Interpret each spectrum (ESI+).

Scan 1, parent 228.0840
• 85.0290 = 3.1 C4H5O2+
• 97.0290 = 2.9 C5H5O2+
• 100.0764 = 2.0 C5H10NO+
• 110.0603 = 2.4 C6H8NO+
• 112.0510 = 2.2
• 112.1123 = 2.7
• 122.0598 = 1.5 C7H8NO+
• 125.0709 = 1.8
• 126.0553 = 1.6 C6H8NO2+
• 128.0700 = 1.5
• 136.0759 = 1.6 C8H10NO+ loss of H5NaO4
• 138.1274 = 2.1
• 150.0912 = 1.5
• 157.0497 = 1.8 C7H9O4+ loss of CH6NNaO
• 164.0709 = 2.2
• 164.1069 = 1.5
• 168.0655 = 2.8 C8H10NO3+ loss of H5NaO2
• 168.1020 = 3.1
• 175.0601 = 1.9 C7H11O5+ loss of CH4NNa
• 182.0815 = 3.8
• 182.1172 = 1.7
• 187.0580 = 3.0 C6H12NaO5+ loss of C2H3N
• 192.0644 = 2.5
• 196.0595 = 1.5 C7H11NNaO4+ loss of CH4O
• 210.0746 = 14.6 C8H13NNaO4+ loss of H2O
• 210.1119 = 2.2
• 210.1492 = 2.5
• 228.0843 = 100.0 precursor
Call: C8H15NNaO5+; most likely C8H15NO5 as [M+Na]+. No structure assigned. (p = 0.95). Elutes at 43 s.

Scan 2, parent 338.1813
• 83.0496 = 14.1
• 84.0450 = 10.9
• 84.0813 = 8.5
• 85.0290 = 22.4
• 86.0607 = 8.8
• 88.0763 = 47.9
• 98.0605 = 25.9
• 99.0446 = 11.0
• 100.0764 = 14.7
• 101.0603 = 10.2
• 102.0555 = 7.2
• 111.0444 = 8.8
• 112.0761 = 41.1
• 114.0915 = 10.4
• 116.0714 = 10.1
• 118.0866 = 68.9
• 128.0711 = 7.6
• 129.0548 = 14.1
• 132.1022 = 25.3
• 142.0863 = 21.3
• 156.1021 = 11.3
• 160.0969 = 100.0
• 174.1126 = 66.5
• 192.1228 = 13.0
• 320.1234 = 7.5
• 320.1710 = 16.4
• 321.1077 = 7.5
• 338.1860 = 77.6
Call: Not annotated. Elutes at 52 s.

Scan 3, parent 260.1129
• 83.0499 = 10.0 C5H7O+
• 84.0450 = 19.3 C4H6NO+
• 84.0814 = 100.0 C5H10N+
• 86.0604 = 10.2 C4H8NO+
• 86.0969 = 28.7 C5H12N+
• 88.0763 = 90.3 C4H10NO+
• 95.0495 = 12.9 C6H7O+
• 98.0606 = 11.5 C5H8NO+
• 111.0445 = 12.2 C6H7O2+
• 125.0597 = 9.9 C7H9O2+
• 126.0553 = 13.4 C6H8NO2+
• 128.0709 = 16.1 C6H10NO2+
• 129.1027 = 20.0
• 130.0862 = 19.8 C6H12NO2+
• 143.1181 = 11.7
• 147.0764 = 17.9
• 147.1132 = 20.0
• 152.0710 = 16.6 C8H10NO2+
• 154.0866 = 10.2 C8H12NO2+
• 168.0658 = 12.0 C8H10NO3+ loss of C3H8O3
• 178.0862 = 9.9 C10H12NO2+ loss of CH6O4
• 182.0814 = 14.4 C9H12NO3+ loss of C2H6O3
• 200.0919 = 11.6 C9H14NO4+ loss of C2H4O2
• 214.1076 = 11.6 C10H16NO4+ loss of CH2O2
• 224.0923 = 15.5 C11H14NO4+ loss of 2 H2O
• 225.0756 = 10.4 C11H13O5+ loss of H2O + NH3
• 242.1007 = 45.1
• 243.1712 = 12.5
Call: The ion is C11H18NO6+. (p = 0.99). Elutes at 56 s.

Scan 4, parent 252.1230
• 83.0498 = 3.2 C5H7O+
• 85.0290 = 2.3 C4H5O2+
• 86.0971 = 2.2 C5H12N+
• 95.0134 = 3.2 C5H3O2+
• 97.0291 = 2.8 C5H5O2+
• 103.0395 = 2.2 C4H7O3+
• 111.0446 = 3.1 C6H7O2+
• 127.0392 = 28.2 C6H7O3+
• 133.0650 = 2.9 C9H9O+
• 139.0393 = 2.1 C7H7O3+
• 162.0917 = 2.3 C10H12NO+ loss of C3H6O3
• 167.0341 = 3.2 C8H7O4+ loss of C5H11N
• 176.1071 = 2.5 C11H14NO+ loss of C2H4O3
• 177.1152 = 5.0 C11H15NO+•
• 178.0860 = 2.4 C10H12NO2+ loss of C3H6O2
• 180.1022 = 9.8 C10H14NO2+ loss of C3H4O2
• 185.0448 = 5.2
• 188.1078 = 2.5 C12H14NO+ loss of CH2O2 + H2O
• 190.0868 = 3.3 C11H12NO2+ loss of C2H6O2
• 190.1225 = 2.5 C12H16NO+ loss of CH2O3
• 192.1024 = 2.8 C11H14NO2+ loss of C2H4O2
• 199.0603 = 3.8
• 206.0821 = 3.1 C11H12NO3+ loss of C2H6O
• 206.1165 = 6.6
• 234.0764 = 7.2
• 234.1125 = 16.4 C13H16NO3+ loss of H2O
• 234.1503 = 3.6
• 252.1240 = 100.0 precursor
Call: The ion is C13H18NO4+. (p = 1.00). Elutes at 58 s.

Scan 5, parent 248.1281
• 83.0499 = 4.0 C5H7O+
• 95.0496 = 1.7 C6H7O+
• 100.0765 = 1.1 C5H10NO+
• 110.0603 = 1.1 C6H8NO+
• 111.0445 = 3.2 C6H7O2+
• 113.0601 = 1.2 C6H9O2+
• 125.0601 = 1.3 C7H9O2+
• 126.0552 = 1.3 C6H8NO2+
• 128.0709 = 2.1 C6H10NO2+
• 136.0619 = 1.3
• 146.0806 = 1.0
• 153.0547 = 1.0 C8H9O3+ loss of C6H9N
• 155.0707 = 1.2 C8H11O3+ loss of C6H7N
• 156.0655 = 1.4 C7H10NO3+ loss of C7H8
• 160.0761 = 1.1 C10H10NO+ loss of C4H8O2
• 167.0702 = 1.3 C9H11O3+ loss of C5H7N
• 170.0811 = 1.8 C8H12NO3+ loss of C6H6
• 188.0702 = 1.4
• 188.0920 = 1.2
• 188.1073 = 1.7 C12H14NO+ loss of C2H4O2
• 195.0645 = 1.4
• 202.0869 = 2.0 C12H12NO2+ loss of C2H6O
• 202.1232 = 1.8 C13H16NO+ loss of CH2O2
• 213.0756 = 1.8
• 230.0813 = 3.3
• 230.1186 = 4.0 C14H16NO2+ loss of H2O
• 231.0863 = 1.2
• 248.1287 = 100.0 precursor
Call: The ion is C14H18NO3+. (p = 0.99). Elutes at 79 s.

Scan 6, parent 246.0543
• 83.0498 = 3.1 C5H7O+
• 84.0449 = 4.1 C4H6NO+
• 85.0290 = 4.5 C4H5O2+
• 95.0610 = 16.0 C5H7N2+
• 97.0766 = 4.8 C5H9N2+
• 98.0605 = 3.6 C5H8NO+
• 102.0555 = 2.9 C4H8NO2+
• 109.0763 = 4.5 C6H9N2+
• 110.0606 = 5.5 C6H8NO+
• 111.0444 = 3.5 C6H7O2+
• 111.0555 = 11.8 C5H7N2O+
• 124.0760 = 4.7 C7H10NO+
• 125.0602 = 7.1 C7H9O2+
• 126.0552 = 4.7 C6H8NO2+
• 128.0710 = 5.2 C6H10NO2+
• 138.0555 = 3.4 C7H8NO2+
• 138.1026 = 28.3 C7H12N3+
• 140.0709 = 3.7 C7H10NO2+
• 142.0863 = 9.3 C7H12NO2+
• 152.0814 = 6.2 C7H10N3O+ loss of CH2O3S
• 159.0228 = 2.9 C5H7N2O2S+ loss of C3H5NO2
• 168.0659 = 3.4 C8H10NO3+ loss of H2N2OS
• 200.0490 = 52.0 C7H10N3O2S+ loss of CH2O2
• 204.1060 = 3.0
• 218.0602 = 2.9 C7H12N3O3S+ loss of CO
• 228.1029 = 2.9
• 228.1235 = 6.5
• 246.0547 = 100.0 precursor
Call: Ion formula probably C8H12N3O4S+. (p = 0.89). Elutes at 80 s.

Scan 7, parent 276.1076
• 84.0449 = 3.6
• 96.0450 = 7.9 C5H6NO+
• 97.0289 = 2.3
• 98.0605 = 10.0 C5H8NO+
• 99.0447 = 3.7
• 109.0289 = 2.2
• 114.0554 = 2.2
• 126.0552 = 18.1 C6H8NO2+
• 127.0391 = 3.3
• 138.0550 = 100.0 C7H8NO2+
• 144.0656 = 19.6 C6H10NO3+
• 168.0655 = 16.0 C8H10NO3+
• 186.0762 = 11.4 C8H12NO4+ loss of C3H6O3
• 195.0658 = 2.8
• 198.1128 = 3.3
• 223.0963 = 2.2
• 230.1183 = 4.6
• 241.0702 = 2.2
• 241.1076 = 4.0
• 258.1108 = 4.3
Call: The ion is C11H18NO7+. (p = 1.00). Elutes at 89 s.

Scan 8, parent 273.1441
• 86.0606 = 5.4 C4H8NO+
• 88.0762 = 20.5 C4H10NO+
• 95.0497 = 4.6 C6H7O+
• 110.0603 = 12.6 C6H8NO+
• 111.0444 = 4.2 C6H7O2+
• 137.0601 = 3.1
• 139.0759 = 3.1
• 140.0704 = 8.6 C7H10NO2+
• 142.0865 = 2.7
• 149.0599 = 2.8
• 154.0867 = 3.6
• 163.0758 = 3.0
• 164.0715 = 3.6
• 174.0764 = 3.9
• 181.0982 = 7.3 C9H13N2O2+ loss of C3H8O3
• 182.0811 = 10.1 C9H12NO3+ loss of C3H9NO2
• 186.1129 = 4.8 C9H16NO3+ loss of C3H5NO2
• 199.1095 = 3.5
• 213.1234 = 27.0 C10H17N2O3+ loss of C2H4O2
• 214.1074 = 36.9 C10H16NO4+ loss of C2H5NO
• 227.1069 = 2.8
• 227.1414 = 3.7
• 228.0860 = 2.8
• 229.1344 = 3.8
• 231.1340 = 100.0 C10H19N2O4+ loss of C2H2O
• 232.1182 = 3.3
• 255.1130 = 3.0
• 255.1371 = 6.1
Call: The ion is C12H21N2O5+. (p = 0.99). Elutes at 93 s.

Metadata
Source given for the study: environmental samples
Acquired on: Q Exactive
Preparation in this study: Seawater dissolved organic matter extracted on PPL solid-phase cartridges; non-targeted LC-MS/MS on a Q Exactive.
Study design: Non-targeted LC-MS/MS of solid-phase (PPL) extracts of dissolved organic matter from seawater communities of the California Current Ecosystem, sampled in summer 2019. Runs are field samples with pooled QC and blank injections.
Extract: PPL solid-phase extraction
Material: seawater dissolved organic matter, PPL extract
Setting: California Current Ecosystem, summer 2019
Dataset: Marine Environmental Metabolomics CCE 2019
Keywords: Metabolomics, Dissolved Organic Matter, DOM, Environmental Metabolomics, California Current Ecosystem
